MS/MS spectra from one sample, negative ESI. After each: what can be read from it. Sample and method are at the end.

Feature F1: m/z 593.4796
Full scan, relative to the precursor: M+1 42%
Ion at 171.1020, int. 13 [C9H15O3-]
Ion at 277.2161, int. 14 [C18H29O2-]
Ion at 279.2318, int. 11 [C18H31O2-]
Ion at 295.2269, int. 10 [C18H31O3-]
Ion at 297.2426, int. 20 [C18H33O3-]
Ion at 313.2377, int. 8 [C18H33O4-]
Ion at 315.2531, int. 24 [C18H35O4-]
Ion at 371.3307, int. 10 [C26H43O-]
Ion at 575.4666, int. 15 [C36H63O5- (loss of H2O)]
Ion at 593.4772, int. 100 [precursor]
Ion C36H65O6-, likely [M-H]- of C36H66O6; structure open. Confidence 0.93. RT 1.0 min. Collision energy 35.

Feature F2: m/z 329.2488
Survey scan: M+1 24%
Ion at 59.0134, int. 49 [C2H3O2-]
Ion at 71.0134, int. 5
Ion at 83.0498, int. 5 [C5H7O-]
Ion at 121.1017, int. 2
Ion at 135.1173, int. 4 [C10H15-]
Ion at 163.0757, int. 3
Ion at 177.1642, int. 3 [C13H21-]
Ion at 231.2109, int. 8 [C17H27- (loss of C5H6O2)]
Ion at 285.2574, int. 24 [C21H33- (loss of CO2)]
Ion at 329.2474, int. 100 [precursor]
Tentative: FA 22:5 (C22H34O2, [M-H]-). RT 1.0 min. Collision energy 35.

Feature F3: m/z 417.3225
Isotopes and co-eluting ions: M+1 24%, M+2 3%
Ion at 59.0134, int. 100 [C2H3O2-]
Ion at 60.0168, int. 10
Ion formula C23H45O6-; adduct and structure open. Confidence 0.95. RT 1.0 min. Collision energy 35.

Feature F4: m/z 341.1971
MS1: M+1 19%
Ion at 65.0029, int. 100 [C4HO-]
Ion at 68.9954, int. 26
Ion at 111.0084, int. 25 [C5H3O3-]
Ion at 112.9852, int. 33
Ion at 136.9876, int. 33
Ion at 151.1125, int. 12 [C10H15O-]
Ion at 167.1074, int. 52 [C10H15O2-]
Ion at 195.1022, int. 30 [C11H15O3-]
Ion at 239.0922, int. 86 [C12H15O5-]
Ion at 281.2483, int. 47
Ion C18H29O6-, likely [M-H]- of C18H30O6; structure open. Confidence 1.00. RT 1.1 min. Collision energy 35.
Chance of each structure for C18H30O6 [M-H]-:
- CCCCCCOC(=O)C=C(CC(=O)OCCCCCC)C(=O)O (in silico): 0.10
- not listed: 0.90

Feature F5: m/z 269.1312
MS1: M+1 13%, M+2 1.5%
Ion at 62.9638, int. 100
Ion at 78.9587, int. 9 [O3P-]
Ion at 267.1151, int. 12
Ion at 269.1307, int. 45 [precursor]
Ion C14H22O3P-, likely [M-H]- of C14H23O3P; structure open. Likely class: Benzene and substituted derivatives. Confidence 0.92. RT 1.0 min. Collision energy 35.
Chance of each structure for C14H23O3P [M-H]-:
- (2,4-ditert-butylphenyl) dihydrogen phosphite, CC(C)(C)c1ccc(OP(O)O)c(C(C)(C)C)c1: 0.06
- 8-phenyloctyl dihydrogen phosphite, OP(O)OCCCCCCCCc1ccccc1: 0.05
- not listed: 0.89

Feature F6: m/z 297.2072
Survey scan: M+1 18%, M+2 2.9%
Ion at 65.0029, int. 6 [C4HO-]
Ion at 67.0185, int. 15 [C4H3O-]
Ion at 99.0810, int. 19 [C6H11O-]
Ion at 111.0082, int. 75 [C5H3O3-]
Ion at 183.0113, int. 25
Ion at 184.0193, int. 9
Ion at 195.1019, int. 100 [C11H15O3-]
Ion at 297.2060, int. 4 [precursor]
Ion C17H29O4-, likely [M-H]- of C17H30O4; structure open. Confidence 1.00. RT 1.0 min. Collision energy 35.
Chance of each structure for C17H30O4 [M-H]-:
- dihexyl 2-methylidenebutanedioate, C=C(CC(=O)OCCCCCC)C(=O)OCCCCCC: 0.20
- dihexyl pent-2-enedioate, CCCCCCOC(=O)C=CCC(=O)OCCCCCC: 0.04
- not listed: 0.76

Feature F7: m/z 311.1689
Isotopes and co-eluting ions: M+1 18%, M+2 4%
Ion at 170.0036, int. 3
Ion at 183.0113, int. 100 [C8H7O3S-]
Ion at 184.0189, int. 3
Ion at 311.1676, int. 74 [precursor]
Ion formula C17H27O3S-; adduct and structure open. Confidence 1.00. RT 0.9 min. Collision energy 35.

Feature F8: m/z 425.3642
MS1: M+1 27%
Ion at 96.9596, int. 3
Ion at 99.0810, int. 9 [C6H11O-]
Ion at 145.0863, int. 18 [C7H13O3-]
Ion at 297.2426, int. 4 [C18H33O3-]
Ion at 363.3618, int. 51 [C25H47O- (loss of CH2O3)]
Ion at 381.3355, int. 3 [C24H45O3- (loss of C2H4O)]
Ion at 407.3172, int. 3
Ion at 407.3520, int. 49 [C26H47O3- (loss of H2O)]
Ion at 408.3551, int. 3
Ion at 425.3624, int. 100 [precursor]
Ion C26H49O4-, likely [M-H]- of C26H50O4; structure open. Likely class: Fatty Acyls. Confidence 0.98. RT 1.0 min. Collision energy 35.
Chance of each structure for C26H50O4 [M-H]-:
- Hexacosanedioate, O=C(O)CCCCCCCCCCCCCCCCCCCCCCCCC(=O)O: 0.23
- not listed: 0.77

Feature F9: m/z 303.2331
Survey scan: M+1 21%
Ion at 59.0134, int. 53 [C2H3O2-]
Ion at 71.0135, int. 5 [C3H3O2-]
Ion at 83.0499, int. 6 [C5H7O-]
Ion at 163.0764, int. 2
Ion at 177.0918, int. 2
Ion at 205.1957, int. 10 [C15H25- (loss of C5H6O2)]
Ion at 259.2426, int. 17 [C19H31- (loss of CO2)]
Ion at 303.2326, int. 100 [precursor]
Ion C20H31O2-, likely [M-H]- of C20H32O2; structure open. Confidence 0.94. RT 1.0 min. Collision energy 35.

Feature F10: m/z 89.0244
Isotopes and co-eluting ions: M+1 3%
Ion at 41.0029, int. 24 [C2HO- (loss of CH4O2)]
Ion at 43.0185, int. 100 [C2H3O- (loss of CH2O2)]
Ion at 89.0239, int. 51 [precursor]
Ion formula C3H5O3-; adduct and structure open. Confidence 1.00. RT 1.1 min. Collision energy 35.

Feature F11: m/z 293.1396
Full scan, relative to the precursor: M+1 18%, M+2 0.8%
Ion at 106.0419, int. 56 [C7H6O-•]
Ion at 127.0758, int. 3
Ion at 165.0550, int. 100 [C9H9O3-]
Ion at 221.1538, int. 6 [C14H21O2- (loss of C2O3)]
Ion C16H21O5-, likely [M-H]- of C16H22O5; structure open. Likely class: Benzene and substituted derivatives. Confidence 0.90. RT 1.0 min. Collision energy 35.

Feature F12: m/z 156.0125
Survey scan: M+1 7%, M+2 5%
Ion at 63.9620, int. 100
Ion at 92.0501, int. 21 [C6H6N- (loss of O2S)]
Ion at 156.0118, int. 8 [precursor]
Ion formula C6H6NO2S-; adduct and structure open. May be an in-source fragment. Confidence 1.00. RT 1.1 min. Collision energy 35.

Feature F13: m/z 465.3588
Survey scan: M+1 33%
Ion at 59.0134, int. 6 [C2H3O2-]
Ion at 113.0966, int. 8 [C7H13O-]
Ion at 269.2112, int. 7 [C16H29O3-]
Ion at 279.2318, int. 24 [C18H31O2-]
Ion at 349.2736, int. 8 [C22H37O3-]
Ion at 403.3571, int. 10 [C27H47O2- (loss of CH2O3)]
Ion at 405.3364, int. 6 [C26H45O3- (loss of C2H4O2)]
Ion at 421.3675, int. 31 [C27H49O3- (loss of CO2)]
Ion at 447.3468, int. 19 [C28H47O4- (loss of H2O)]
Ion at 465.3571, int. 100 [precursor]
Ion formula C28H49O5-; adduct and structure open. Confidence 0.94. RT 1.0 min. Collision energy 35.

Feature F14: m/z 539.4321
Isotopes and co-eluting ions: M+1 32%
Ion at 141.1278, int. 7 [C9H17O-]
Ion at 179.1798, int. 7 [C13H23-]
Ion at 223.1695, int. 8 [C14H23O2-]
Ion at 259.1904, int. 5 [C14H27O4-]
Ion at 279.2317, int. 11 [C18H31O2-]
Ion at 297.2425, int. 20 [C18H33O3-]
Ion at 313.2377, int. 8 [C18H33O4-]
Ion at 315.2529, int. 100 [C18H35O4-]
Ion at 521.4193, int. 4 [C32H57O5- (loss of H2O)]
Ion at 539.4299, int. 50 [precursor]
Ion C32H59O6-, likely [M-H]- of C32H60O6; structure open. Confidence 0.98. RT 1.0 min. Collision energy 35.

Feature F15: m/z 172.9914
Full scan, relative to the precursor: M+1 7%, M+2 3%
Ion at 79.9569, int. 13
Ion at 93.0340, int. 100 [C6H5O- (loss of SO3)]
Ion at 154.9466, int. 3
Ion at 172.9906, int. 4 [precursor]
Ion formula C6H5O4S-; adduct and structure open. Confidence 1.00. RT 0.9 min. Collision energy 35.

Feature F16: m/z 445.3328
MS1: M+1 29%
Ion at 59.0134, int. 6 [C2H3O2-]
Ion at 83.0498, int. 7 [C5H7O-]
Ion at 97.0654, int. 3 [C6H9O-]
Ion at 205.1588, int. 6 [C14H21O-]
Ion at 222.1616, int. 3 [C14H22O2-•]
Ion at 223.1695, int. 6 [C14H23O2-]
Ion at 383.3303, int. 6 [C27H43O- (loss of CH2O3)]
Ion at 401.3414, int. 21 [C27H45O2- (loss of CO2)]
Ion at 427.3208, int. 7 [C28H43O3- (loss of H2O)]
Ion at 445.3312, int. 100 [precursor]
Ion C28H45O4-, likely [M-H]- of C28H46O4; structure open. Confidence 0.96. RT 1.0 min. Collision energy 35.

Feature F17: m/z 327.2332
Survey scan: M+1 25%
Ion at 59.0134, int. 100 [C2H3O2-]
Ion at 121.1016, int. 12 [C9H13-]
Ion at 133.1016, int. 7 [C10H13-]
Ion at 135.1173, int. 12 [C10H15-]
Ion at 147.1172, int. 7 [C11H15-]
Ion at 149.1329, int. 8 [C11H17-]
Ion at 177.1640, int. 11
Ion at 229.1952, int. 23 [C17H25- (loss of C5H6O2)]
Ion at 283.2419, int. 67 [C21H31- (loss of CO2)]
Ion at 327.2318, int. 51 [precursor]
C22H32O2, seen as [M-H]-: FA 22:6. RT 1.0 min. Collision energy 35.

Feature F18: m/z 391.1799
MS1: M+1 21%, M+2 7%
Ion at 79.9569, int. 34
Ion at 96.9596, int. 100 [HO4S-]
Ion at 391.1790, int. 14 [precursor]
Ion C18H31O7S-, likely [M-H]- of C18H32O7S; structure open. Confidence 0.99. RT 0.9 min. Collision energy 35.
Chance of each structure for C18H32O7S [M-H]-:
- CCCCCC(C=CC1OC1CCCCCCCC(=O)O)OS(=O)(=O)O (in silico): 0.09
- CCCCCC1OC1C=CC(CCCCCCCC(=O)O)OS(=O)(=O)O (in silico): 0.03
- not listed: 0.88

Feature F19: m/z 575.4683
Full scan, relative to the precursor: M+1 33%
Ion at 157.0864, int. 10 [C8H13O3-]
Ion at 171.1020, int. 14 [C9H15O3-]
Ion at 181.1227, int. 9 [C11H17O2-]
Ion at 277.2163, int. 6 [C18H29O2-]
Ion at 279.2316, int. 7 [C18H31O2-]
Ion at 297.2429, int. 8 [C18H33O3-]
Ion at 403.3573, int. 11 [C27H47O2-]
Ion at 513.4663, int. 4 [C35H61O2- (loss of CH2O3)]
Ion at 557.4565, int. 12
Ion at 575.4669, int. 100 [precursor]
Ion C36H63O5-, likely [M-H]- of C36H64O5; structure open. Confidence 0.95. RT 1.0 min. Collision energy 35.

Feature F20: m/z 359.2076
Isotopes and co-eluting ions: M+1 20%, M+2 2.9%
Ion at 65.0029, int. 20 [C4HO-]
Ion at 111.0083, int. 92 [C5H3O3-]
Ion at 112.9875, int. 27 [C4HO4-]
Ion at 136.9875, int. 11
Ion at 143.1072, int. 100 [C8H15O2-]
Ion at 167.1071, int. 18 [C10H15O2-]
Ion at 185.1177, int. 21 [C10H17O3-]
Ion at 213.1125, int. 44 [C11H17O4-]
Ion at 215.0916, int. 21 [C10H15O5-]
Ion at 239.0917, int. 37
Ion C18H31O7-, likely [M-H]- of C18H32O7; structure open. Confidence 1.00. RT 1.0 min. Collision energy 35.
Chance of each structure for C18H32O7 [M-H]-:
- CCCCCCOC(=O)CC(O)(CC(=O)OCCCCCC)C(=O)O: 0.57
- 5-hexoxy-3-hexoxycarbonyl-3-hydroxy-5-oxopentanoic acid, CCCCCCOC(=O)CC(O)(CC(=O)O)C(=O)OCCCCCC: 0.06
- not listed: 0.37

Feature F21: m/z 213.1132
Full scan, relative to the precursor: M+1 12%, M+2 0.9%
Ion at 41.0029, int. 43 [C2HO-]
Ion at 59.0134, int. 10 [C2H3O2-]
Ion at 67.0185, int. 6 [C4H3O-]
Ion at 79.9569, int. 26
Ion at 80.9648, int. 11
Ion at 83.0134, int. 31 [C4H3O2-]
Ion at 99.0810, int. 12 [C6H11O-]
Ion at 111.0082, int. 100 [C5H3O3-]
Ion at 133.0482, int. 4
Ion formula C11H17O4-; adduct and structure open. May be an in-source fragment. Confidence 1.00. RT 1.0 min. Collision energy 35.

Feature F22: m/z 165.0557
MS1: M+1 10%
Ion at 106.0419, int. 100 [C7H6O-•]
Ion at 165.0550, int. 16 [precursor]
Ion formula C9H9O3-; adduct and structure open. May be an in-source fragment. Confidence 0.98. RT 1.0 min. Collision energy 35.

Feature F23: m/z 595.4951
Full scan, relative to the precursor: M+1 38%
Ion at 141.1278, int. 5 [C9H17O-]
Ion at 171.1019, int. 7 [C9H15O3-]
Ion at 279.2317, int. 49 [C18H31O2-]
Ion at 281.2473, int. 14 [C18H33O2-]
Ion at 295.2269, int. 8 [C18H31O3-]
Ion at 297.2424, int. 36 [C18H33O3-]
Ion at 313.2375, int. 21 [C18H33O4-]
Ion at 315.2530, int. 48 [C18H35O4-]
Ion at 577.4815, int. 12 [C36H65O5- (loss of H2O)]
Ion at 595.4922, int. 100 [precursor]
Ion formula C36H67O6-; adduct and structure open. Likely class: Fatty Acyls. Confidence 0.98. RT 1.0 min. Collision energy 35.

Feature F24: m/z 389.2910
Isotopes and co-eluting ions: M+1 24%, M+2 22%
Ion at 59.0134, int. 100 [C2H3O2-]
Ion at 96.9596, int. 3
Ion formula C21H41O6-; adduct and structure open. Confidence 0.98. RT 1.2 min. Collision energy 35.

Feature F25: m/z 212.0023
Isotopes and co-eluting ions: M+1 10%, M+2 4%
Ion at 79.9569, int. 100
Ion at 80.9647, int. 50 [HO3S-]
Ion at 92.0501, int. 6 [C6H6N-]
Ion at 132.0449, int. 22 [C8H6NO- (loss of SO3)]
Ion at 212.0015, int. 4 [precursor]
Ion C8H6NO4S-, likely [M-H]- of C8H7NO4S; structure open. Confidence 0.98. RT 1.1 min. Collision energy 35.
Chance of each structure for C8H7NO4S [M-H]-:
- Indoxyl sulfate, O=S(=O)(O)Oc1c[nH]c2ccccc12: 0.30
- O=S(=O)(O)Oc1ccc2[nH]ccc2c1 (in silico): 0.03
- not listed: 0.67

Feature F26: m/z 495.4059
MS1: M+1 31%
Ion at 96.9596, int. 11
Ion at 169.1590, int. 27 [C11H21O-]
Ion at 179.1435, int. 13 [C12H19O-]
Ion at 197.1539, int. 31 [C12H21O2-]
Ion at 215.1643, int. 46 [C12H23O3-]
Ion at 279.2317, int. 37 [C18H31O2-]
Ion at 297.2427, int. 38 [C18H33O3-]
Ion at 433.4039, int. 11 [C29H53O2- (loss of CH2O3)]
Ion at 477.3929, int. 22 [C30H53O4- (loss of H2O)]
Ion at 495.4035, int. 100 [precursor]
Ion C30H55O5-, likely [M-H]- of C30H56O5; structure open. Confidence 0.99. RT 1.0 min. Collision energy 35.

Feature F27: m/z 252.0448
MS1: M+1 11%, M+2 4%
Ion at 63.9621, int. 63
Ion at 92.0502, int. 29 [C6H6N-]
Ion at 156.0119, int. 100 [C6H6NO2S- (loss of C4H4N2O)]
Ion C10H10N3O3S-, likely [M-H]- of C10H11N3O3S; structure open. Likely class: Benzene and substituted derivatives. Confidence 1.00. RT 1.0 min. Collision energy 35.

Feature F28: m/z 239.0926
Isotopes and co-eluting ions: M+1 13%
Ion at 59.0134, int. 13 [C2H3O2-]
Ion at 65.0029, int. 100 [C4HO-]
Ion at 74.9903, int. 22
Ion at 91.0216, int. 15
Ion at 93.0009, int. 8
Ion at 136.9874, int. 11
Ion at 149.0089, int. 5
Ion at 167.1070, int. 11 [C10H15O2- (loss of C2O3)]
Ion at 223.0275, int. 17
Ion at 239.0916, int. 7 [precursor]
Ion C12H15O5-, likely [M-H]- of C12H16O5; structure open. Confidence 0.93. RT 1.1 min. Collision energy 35.

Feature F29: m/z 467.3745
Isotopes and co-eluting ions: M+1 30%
Ion at 125.0965, int. 11 [C8H13O-]
Ion at 141.1278, int. 8 [C9H17O-]
Ion at 169.0863, int. 13 [C9H13O3-]
Ion at 171.1020, int. 7 [C9H15O3-]
Ion at 263.2370, int. 18 [C18H31O-]
Ion at 281.2474, int. 8 [C18H33O2-]
Ion at 405.3727, int. 10 [C27H49O2- (loss of CH2O3)]
Ion at 423.3830, int. 15 [C27H51O3- (loss of CO2)]
Ion at 449.3626, int. 34 [C28H49O4- (loss of H2O)]
Ion at 467.3731, int. 100 [precursor]
Ion C28H51O5-, likely [M-H]- of C28H52O5; structure open. Confidence 0.97. RT 1.0 min. Collision energy 35.

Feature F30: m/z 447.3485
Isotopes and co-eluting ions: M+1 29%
Ion at 59.0136, int. 4 [C2H3O2-]
Ion at 83.0500, int. 4 [C5H7O-]
Ion at 169.0867, int. 3 [C9H13O3-]
Ion at 229.9962, int. 7
Ion at 279.2321, int. 6 [C18H31O2-]
Ion at 385.3466, int. 10 [C27H45O- (loss of CH2O3)]
Ion at 403.3574, int. 66 [C27H47O2- (loss of CO2)]
Ion at 404.3607, int. 4
Ion at 429.3368, int. 20
Ion at 447.3470, int. 100 [precursor]
Ion formula C28H47O4-; adduct and structure open. Confidence 1.00. RT 1.0 min. Collision energy 35.

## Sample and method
Organism: Homo sapiens
Mass spectrometer: Thermo Orbitrap Fusion Lumos Tribrid
Material: bone marrow serum
Method: HILIC negative
Time: day 28 after CAR T infusion
Treatment: CD19 CAR T cell therapy
Clinical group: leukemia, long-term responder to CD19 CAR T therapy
Sample: sample source: Bone marrow serum
Data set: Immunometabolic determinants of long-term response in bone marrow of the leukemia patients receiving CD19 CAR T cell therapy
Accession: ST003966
